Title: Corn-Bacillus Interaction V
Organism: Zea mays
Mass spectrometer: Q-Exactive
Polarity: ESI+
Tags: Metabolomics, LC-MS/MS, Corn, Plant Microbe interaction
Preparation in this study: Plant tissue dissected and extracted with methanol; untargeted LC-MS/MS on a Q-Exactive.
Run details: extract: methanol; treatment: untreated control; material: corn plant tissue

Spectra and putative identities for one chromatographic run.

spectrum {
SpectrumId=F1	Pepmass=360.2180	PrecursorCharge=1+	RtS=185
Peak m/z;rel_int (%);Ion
86.097;29;C5H12N+
105.034;15;C7H5O+
119.086;38;C9H11+
132.102;7;C6H14NO2+
133.065;19;C9H9O+
159.117;6;C12H15+
168.093;8;
173.133;5;C13H17+
183.081;19;C13H11O+
183.117;24;C14H15+
184.120;5;
187.112;7;C13H15O+
193.104;5;
196.088;8;
201.127;19;C14H17O+
211.112;100;C15H15O+
212.115;18;
229.122;20;C15H17O2+
230.130;5;
296.201;6;C20H26NO+ (CH2O2 + H2O lost)
314.211;11;C20H28NO2+ (CH2O2 lost)
360.218;5;C21H30NO4+ precursor
}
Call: Tentative composition C21H30NO4+. Confidence 0.81.

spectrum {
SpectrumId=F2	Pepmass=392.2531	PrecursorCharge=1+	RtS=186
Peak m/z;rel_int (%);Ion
86.097;90;C5H12N+
87.101;5;
105.034;6;C7H5O+
120.081;67;C8H10N+
121.086;5;
132.102;11;C6H14NO2+
149.023;100;C8H5O3+
150.027;14;
167.034;11;C8H7O4+
180.102;25;C10H14NO2+
185.165;33;C10H21N2O+
199.112;8;C14H15O+
202.090;5;
213.160;11;C11H21N2O2+
217.126;5;
227.106;11;
231.138;10;C15H19O2+
233.165;28;C14H21N2O+
245.117;20;C15H17O3+
261.163;7;C20H21+
263.127;38;C15H19O4+
279.172;9;C15H23N2O3+
}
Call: Likely formula C21H33N3O4 ([M+H]+, ion C21H34N3O4+). Likely class: Polypeptides. Confidence 0.98.
Candidates for C21H33N3O4 [M+H]+, with the chance of each: COC(=O)C(Cc1ccccc1)NC(=O)C(NC(=O)C(N)CC(C)C)C(C)C (in silico), p=11% | not listed, p=89%

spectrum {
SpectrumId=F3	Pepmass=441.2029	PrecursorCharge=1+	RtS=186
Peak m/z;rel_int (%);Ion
89.107;3;
117.034;3;C8H5O+
120.081;4;
145.028;26;C9H5O2+
146.032;3;
177.055;100;C10H9O3+ feruloyl acylium
178.058;12;
180.102;3;
207.065;3;
248.128;5;C14H18NO3+ (piece *CCCCNC(=O)C=Cc1ccc(O)c(OC)c1)
265.154;31;C14H21N2O3+ (piece *NCCCCNC(=O)C=Cc1ccc(O)c(OC)c1)
266.158;5;
}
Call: [M+H]+ of Diferuloyl putrescine (C24H28N2O6); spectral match. COc1cc(C=CC(=O)NCCCCNC(=O)C=Cc2ccc(O)c(OC)c2)ccc1O

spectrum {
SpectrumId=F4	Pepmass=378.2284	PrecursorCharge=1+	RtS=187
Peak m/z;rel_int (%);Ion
86.097;67;C5H12N+
107.086;9;C8H11+
117.071;9;
119.087;10;
131.087;16;
132.102;19;C6H14NO2+
133.067;15;
145.066;8;
159.119;13;
173.062;13;
173.135;24;
183.119;11;
187.114;6;
201.127;65;C14H17O+
202.133;9;
211.112;24;
219.142;12;
229.122;100;C15H17O2+
230.130;19;C15H18O2+•
247.132;23;C15H19O3+
314.210;26;C20H28NO2+ (CH2O2 + H2O lost)
360.218;21;C21H30NO4+ (H2O lost)
}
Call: Likely formula C21H31NO5 ([M+H]+, ion C21H32NO5+). Confidence 0.94.

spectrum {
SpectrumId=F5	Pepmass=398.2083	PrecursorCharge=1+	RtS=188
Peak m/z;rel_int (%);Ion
85.102;2;
86.097;5;C5H12N+
101.060;4;
111.045;3;
120.081;100;C8H10N+
121.065;2;
121.084;8;
129.056;6;
147.046;2;
147.067;6;
180.102;45;C10H14NO2+
181.108;5;
191.118;40;C11H15N2O+
192.123;7;
219.116;6;C17H15+
297.126;4;
353.119;2;
}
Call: Likely formula C22H27N3O4 ([M+H]+, ion C22H28N3O4+). Likely class: Polypeptides. Confidence 0.98.
Candidates for C22H27N3O4 [M+H]+, with the chance of each: COC(=O)C(Cc1ccccc1)NC(=O)C(Cc1ccccc1)NC(=O)C(C)N (in silico), p=16% | COC(=O)C(Cc1ccccc1)NC(=O)C(C)NC(=O)C(N)Cc1ccccc1 (in silico), p=5% | not listed, p=79%

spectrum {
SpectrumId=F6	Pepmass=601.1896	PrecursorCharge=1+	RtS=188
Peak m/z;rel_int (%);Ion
85.029;5;C4H5O2+
86.097;2;
105.070;23;C8H9+
133.065;31;C9H9O+
140.068;8;
146.062;7;
147.046;5;
161.060;100;C10H9O2+
162.066;10;
177.057;5;
184.049;35;C10H9NaO2+•
185.057;13;C10H10NaO2+
193.089;21;
207.068;6;
215.068;63;C11H12NaO3+
216.075;6;
407.095;33;
408.106;7;
409.111;96;
410.115;16;
447.355;3;
601.188;45;C28H34NaO13+ precursor
}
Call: Likely formula C28H34O13 ([M+Na]+, ion C28H34NaO13+). Confidence 0.97.
Candidates for C28H34O13 [M+Na]+, with the chance of each: COc1cc(C=CCOC2OC(COC(=O)C=Cc3cc(OC)c(O)c(OC)c3)C(O)C(O)C2O)cc(OC)c1O (in silico), p=15% | not listed, p=85%

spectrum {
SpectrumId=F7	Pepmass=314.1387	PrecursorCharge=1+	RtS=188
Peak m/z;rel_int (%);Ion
93.070;3;C7H9+
109.028;12;
117.033;3;C8H5O+
121.065;29;C8H9O+ (piece *CCc1ccc(O)cc1)
122.068;3;
145.028;27;C9H5O2+
146.032;3;
162.055;4;
177.055;100;C10H9O3+ feruloyl acylium
178.058;13;
314.138;21;C18H20NO4+ precursor
}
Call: Level 2: feruloyltyramine | C18H19NO4 | [M+H]+ | COc1cc(C=CC(=O)NCCc2ccc(O)cc2)ccc1O

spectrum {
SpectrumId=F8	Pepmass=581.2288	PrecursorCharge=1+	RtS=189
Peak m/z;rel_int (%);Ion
85.029;3;
109.029;3;
119.049;8;
127.040;3;
140.068;15;C5H9F3N+
146.062;3;
147.044;12;C9H7O2+
162.055;5;C9H8NO2+
175.039;36;C10H7O3+
176.043;6;
194.047;3;
207.065;100;
208.069;17;
213.130;4;
351.114;5;
369.126;4;
}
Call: Level 4: C32H31F3N2O5 | [M+H]+.

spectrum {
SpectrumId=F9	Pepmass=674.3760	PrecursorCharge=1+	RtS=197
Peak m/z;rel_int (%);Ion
85.029;36;C4H5O2+
97.028;11;C5H5O2+
109.101;8;C8H13+
123.117;8;C9H15+
127.039;16;C6H7O3+
130.065;13;
135.117;8;C10H15+
141.018;32;C6H5O4+
145.049;28;C6H9O4+
147.117;11;C11H15+
149.133;10;C11H17+
159.117;12;C12H15+
161.133;14;C12H17+
165.128;7;C11H17O+
173.133;11;C13H17+
175.148;10;C13H19+
187.148;17;C14H19+
201.164;10;C15H21+
257.226;11;C19H29+
283.242;100;C21H31+
284.245;26;
301.252;17;C21H33O+
}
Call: Likely formula C33H52O13 ([M+NH4]+, ion C33H56NO13+). Likely class: Steroids and steroid derivatives. Confidence 0.91.

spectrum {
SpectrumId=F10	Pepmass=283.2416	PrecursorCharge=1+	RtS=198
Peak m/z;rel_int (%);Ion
81.070;20;C6H9+
95.086;18;C7H11+
97.102;19;C7H13+
107.086;7;C8H11+
109.102;8;C8H13+
121.030;14;
121.102;5;C9H13+
123.117;21;C9H15+
131.086;7;C10H11+
133.103;11;
135.118;10;
145.103;11;
147.119;13;
149.134;6;
159.117;27;C12H15+
161.135;13;
173.133;19;C13H17+
175.149;6;C13H19+
187.148;24;C14H19+ (C7H12 lost)
188.154;9;
201.167;13;
283.242;100;C21H31+ precursor
}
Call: Ion formula C21H31+; adduct and structure open. Confidence 0.95.
Candidates for C21H34O2 [M+H-2H2O]+, with the chance of each: C=CC1CCC2C3C(O)CC4CC(O)CCC4(C)C3CCC12C, p=15% | C=CC1CCC2C3CCC4CC(O)CCC4(C)C3CC(O)C12C, p=9% | not listed, p=76%

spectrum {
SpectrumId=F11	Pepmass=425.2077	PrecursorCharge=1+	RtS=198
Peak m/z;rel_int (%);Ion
86.096;4;
103.123;3;
117.034;3;
119.049;2;
120.081;32;C8H10N+
145.028;23;C9H5O2+
146.032;3;
147.044;37;C9H7O2+
148.047;4;
177.055;100;C10H9O3+
178.058;14;
180.102;11;C10H14NO2+
219.149;14;C13H19N2O+
247.148;3;
249.160;29;C14H21N2O2+
250.163;5;
279.170;24;C15H23N2O3+
280.173;5;
}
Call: Likely formula C24H28N2O5 ([M+H]+, ion C24H29N2O5+). Likely class: Cinnamic acids and derivatives. Confidence 0.96.
Candidates for C24H28N2O5 [M+H]+, with the chance of each: COc1cc(C=CC(=O)NCCCCCNC(=O)C=Cc2ccc(O)cc2)ccc1O (in silico), p=22% | not listed, p=78%

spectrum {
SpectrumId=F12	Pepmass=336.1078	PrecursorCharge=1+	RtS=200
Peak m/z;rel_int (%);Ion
81.034;6;C5H5O+
109.030;7;
127.040;3;
146.060;100;C9H8NO+
147.063;13;
174.055;24;C10H8NO2+
192.066;13;C10H10NO3+
207.068;2;
232.930;2;
}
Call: Ion formula C16H18NO7+; adduct and structure open. Confidence 1.00.
Candidates for C16H19NO8 [M+H-H2O]+, with the chance of each: 2-oxindole-3-acetyl-glucose, O=C(CC1C(=O)Nc2ccccc21)OC1OC(CO)C(O)C(O)C1O, p=8% | O=C(CC1C(=O)Nc2ccccc21)OCC1OC(O)C(O)C(O)C1O (in silico), p=5% | not listed, p=87%

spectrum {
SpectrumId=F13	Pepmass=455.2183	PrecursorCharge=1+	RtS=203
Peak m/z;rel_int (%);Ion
117.033;3;C8H5O+
145.028;25;C9H5O2+
146.032;2;
177.055;100;C10H9O3+
178.058;13;
279.170;33;C15H23N2O3+
280.173;7;
455.217;3;C25H31N2O6+ precursor
}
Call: Level 3: related to the [M+H]+ ion of Diferuloyl putrescine, COc1cc(C=CC(=O)NCCCCNC(=O)C=Cc2ccc(O)c(OC)c2)ccc1O, with +CH2 (+14.0157 Da). Likely C25H30N2O6, observed as [M+H]+. Probably one more CH2 (methylated form or homolog); the site is not known. The formula is firmer than the structure.

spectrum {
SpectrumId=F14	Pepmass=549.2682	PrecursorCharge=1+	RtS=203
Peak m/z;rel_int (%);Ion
86.097;1;
147.046;5;
177.057;5;
204.104;1;
207.067;1;
213.129;3;
298.156;3;
301.156;4;
448.220;20;
449.225;7;
487.243;1;
505.242;50;
506.246;17;
507.259;3;C26H36N4NaO5+ (C2H2O lost)
549.268;100;C28H38N4NaO6+ precursor
}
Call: Likely formula C28H38N4O6 ([M+Na]+, ion C28H38N4NaO6+). Likely class: Polypeptides. Another ion of the same compound would help confirm this. Confidence 0.93.

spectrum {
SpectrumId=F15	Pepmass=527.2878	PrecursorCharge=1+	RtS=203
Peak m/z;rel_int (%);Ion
86.097;8;C5H12N+
101.072;8;C4H9N2O+
120.081;34;C8H10N+
127.040;2;
162.056;2;
176.109;2;
177.056;6;
177.104;3;
180.102;46;C10H14NO2+
181.106;3;
213.130;2;
221.129;100;C12H17N2O2+
222.132;15;
249.123;61;C13H17N2O3+
250.127;11;
279.171;26;C15H23N2O3+
348.198;8;C23H26NO2+
}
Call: Likely formula C28H38N4O6 ([M+H]+, ion C28H39N4O6+). Likely class: Polypeptides. Confidence 0.94.
Candidates for C28H38N4O6 [M+H]+, with the chance of each: CC(C)CC(NC(=O)C(Cc1ccccc1)NC(=O)C(N)C(C)O)C(=O)NC(Cc1ccccc1)C(=O)O (in silico), p=9% | CCC(C)C(NC(=O)C(Cc1ccccc1)NC(=O)C(N)C(C)O)C(=O)NC(Cc1ccccc1)C(=O)O (in silico), p=8% | not listed, p=83%

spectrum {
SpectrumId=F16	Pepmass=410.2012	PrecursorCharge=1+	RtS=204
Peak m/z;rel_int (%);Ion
81.034;8;C5H5O+
85.028;94;C4H5O2+
86.097;9;
87.008;23;C3H3O3+
97.028;73;C5H5O2+
99.045;24;C5H7O2+
105.018;65;C3H5O4+
108.046;20;
109.030;32;
126.056;8;
127.039;100;C6H7O3+
128.043;8;
145.030;9;
145.050;52;C6H9O4+
159.029;37;C6H7O5+
177.057;36;C13H7N+•
213.131;6;
231.053;18;
231.141;8;
277.221;21;
319.200;7;
353.063;6;
}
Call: Ion formula C17H32NO10+; adduct and structure open. Confidence 0.95.

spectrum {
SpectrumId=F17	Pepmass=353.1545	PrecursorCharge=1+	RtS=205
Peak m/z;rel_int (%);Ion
87.045;5;C4H7O2+
98.061;4;
104.054;13;
120.081;100;C8H10N+
121.086;9;
123.119;3;
146.063;20;C6H12NOS+
162.055;44;C9H8NO2+
163.046;4;
163.061;26;
163.077;5;
167.072;4;
174.058;9;C7H12NO2S+
180.102;72;C10H14NO2+
181.085;4;C10H13O3+
181.107;5;
190.052;10;
192.068;3;
208.063;4;C7H14NO4S+
223.096;4;
230.141;27;C14H18N2O+•
308.903;5;
}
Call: Likely formula C17H24N2O4S ([M+H]+, ion C17H25N2O4S+). Likely class: Carboxylic acids and derivatives. Confidence 0.90.
Candidates for C17H24N2O4S [M+H]+, with the chance of each: COC(=O)C(Cc1ccccc1)NC(=O)C(CCSC)NC(C)=O (in silico), p=23% | not listed, p=77%

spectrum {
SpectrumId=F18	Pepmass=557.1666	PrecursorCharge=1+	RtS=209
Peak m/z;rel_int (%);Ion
86.097;2;
109.028;5;C6H5O2+
145.028;22;C9H5O2+
146.032;2;
146.062;2;
162.057;3;
169.050;15;C8H9O4+
177.055;100;C10H9O3+
178.058;13;
285.076;2;
303.085;3;
}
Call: Ion formula C28H29O12+; adduct and structure open. Confidence 0.91.

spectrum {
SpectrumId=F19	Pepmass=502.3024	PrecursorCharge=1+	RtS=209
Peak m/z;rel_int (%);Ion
85.029;9;C4H5O2+
86.097;100;C5H12N+
87.100;5;
89.061;4;
120.082;11;
143.120;30;
146.062;4;
159.094;4;
160.078;16;
171.113;24;C8H15N2O2+
177.057;10;
183.152;22;
202.086;93;C12H12NO2+
203.092;9;
207.067;5;C12H7N4+
211.148;16;C16H19+
217.136;5;
219.113;58;C12H15N2O2+
220.119;6;
284.200;4;C19H26NO+
332.198;30;C18H26N3O3+
333.204;5;
}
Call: Likely formula C26H39N5O5 ([M+H]+, ion C26H40N5O5+). Likely class: Polypeptides. Confidence 0.96.

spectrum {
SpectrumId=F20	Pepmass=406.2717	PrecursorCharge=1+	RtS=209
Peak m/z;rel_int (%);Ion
81.070;7;C6H9+
86.097;72;C5H12N+
93.071;3;
95.086;10;C7H11+
107.086;3;
109.103;3;
120.081;100;C8H10N+
121.085;9;
121.102;4;C9H13+
130.088;2;
135.118;2;
139.113;3;
146.118;28;C7H16NO2+
147.046;3;
233.165;58;C14H21N2O+
234.149;3;
234.171;10;C11H24NO4+
259.204;4;
261.160;20;C15H21N2O2+
279.237;11;
353.275;3;
}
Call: Likely formula C22H35N3O4 ([M+H]+, ion C22H36N3O4+). Likely class: Polypeptides. Confidence 0.97.

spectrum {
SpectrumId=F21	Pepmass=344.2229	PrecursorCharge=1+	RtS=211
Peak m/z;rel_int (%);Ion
79.055;5;C6H7+
86.097;13;C5H12N+
91.055;5;C7H7+
93.070;5;C7H9+
97.066;5;C6H9O+
105.035;8;
105.070;12;C8H9+
107.049;20;C7H7O+
107.086;23;C8H11+
109.066;5;
119.050;6;C8H7O+
119.087;7;
129.070;10;C10H9+
143.086;47;C11H11+
144.091;7;
157.101;20;C12H13+
185.133;57;C14H17+
186.136;10;
213.127;100;C15H17O+
214.131;22;
298.221;4;
344.222;5;C21H30NO3+ precursor
}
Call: Ion formula C21H30NO3+; adduct and structure open. Confidence 0.93.

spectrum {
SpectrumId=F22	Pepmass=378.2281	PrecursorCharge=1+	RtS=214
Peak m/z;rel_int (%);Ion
86.097;58;C5H12N+
123.080;19;C8H11O+
125.096;18;C8H13O+
132.104;12;
151.075;21;C9H11O2+
159.119;12;
173.132;13;C13H17+
175.112;16;C12H15O+
201.091;26;C13H13O2+
201.127;69;C14H17O+
202.134;12;C14H18O+•
203.143;11;C14H19O+
219.138;43;C14H19O2+
229.122;100;C15H17O2+
230.126;19;
247.133;50;C15H19O3+
265.143;12;C15H21O4+
314.211;44;C20H28NO2+ (CH2O2 + H2O lost)
315.215;11;
332.222;26;C20H30NO3+ (CH2O2 lost)
360.217;32;C21H30NO4+ (H2O lost)
361.221;12;
}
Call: Likely formula C21H31NO5 ([M+H]+, ion C21H32NO5+). Confidence 0.96.

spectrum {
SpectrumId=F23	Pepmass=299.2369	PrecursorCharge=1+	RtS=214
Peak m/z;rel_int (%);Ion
81.070;31;C6H9+
85.065;46;C5H9O+
95.087;14;C7H11+
107.086;14;C8H11+
109.028;12;
109.101;14;C8H13+
131.086;24;C10H11+
135.117;18;C10H15+
147.117;23;C11H15+
149.133;22;C11H17+
159.117;30;C12H15+
161.133;54;C12H17+
171.117;23;C13H15+
173.132;14;C13H17+
175.148;14;C13H19+
185.133;16;C14H17+
189.127;21;C13H17O+
199.148;17;C15H19+
225.168;18;
281.226;100;C21H29+ (H2O lost)
282.229;26;
299.237;49;C21H31O+ precursor
}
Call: Ion formula C21H31O+; adduct and structure open. Confidence 1.00.

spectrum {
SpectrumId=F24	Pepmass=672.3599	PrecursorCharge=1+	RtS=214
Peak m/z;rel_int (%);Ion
85.029;62;C4H5O2+
85.065;30;C5H9O+
97.028;21;C5H5O2+
127.039;26;C6H7O3+
141.018;63;C6H5O4+
145.050;50;C6H9O4+
147.117;10;C11H15+
149.133;26;C11H17+
159.029;11;C6H7O5+
159.117;12;C12H15+
161.133;30;C12H17+
163.060;11;C6H11O5+
171.117;10;C13H15+
175.148;12;C13H19+
185.133;10;C14H17+
189.127;13;C13H17O+
199.148;9;C15H19+
225.164;9;C17H21+
281.226;100;C21H29+
282.229;28;
299.236;79;C21H31O+
300.240;17;
}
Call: Likely formula C33H50O13 ([M+NH4]+, ion C33H54NO13+). Likely class: Steroids and steroid derivatives. Confidence 0.90.

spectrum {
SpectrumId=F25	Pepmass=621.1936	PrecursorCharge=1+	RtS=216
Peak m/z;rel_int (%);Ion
120.082;5;
146.061;9;
162.057;7;
175.040;6;C10H7O3+
177.056;11;
186.031;6;
205.047;100;C9H10NaO4+
207.069;7;
230.058;23;C13H10O4+•
231.064;8;
233.079;46;C11H14NaO4+
250.081;84;C11H15NaO5+•
251.066;6;
251.088;38;C11H16NaO5+
393.094;54;C20H18NaO7+
394.100;15;
410.139;21;
455.241;6;
541.920;6;
551.594;7;
}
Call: Likely formula C31H34O12 ([M+Na]+, ion C31H34NaO12+). Confidence 0.96.
Candidates for C31H34O12 [M+Na]+, with the chance of each: COc1cc(C(O)C(CO)Oc2c(OC)cc(C3Oc4c(O)cc(C=CC=O)cc4C3CO)cc2OC)cc(OC)c1O (in silico), p=12% | COc1cc(C(O)C(CO)Oc2c(OC)cc(C3Oc4c(OC)cc(C=CC(=O)O)cc4C3CO)cc2OC)ccc1O (in silico), p=3% | not listed, p=85%
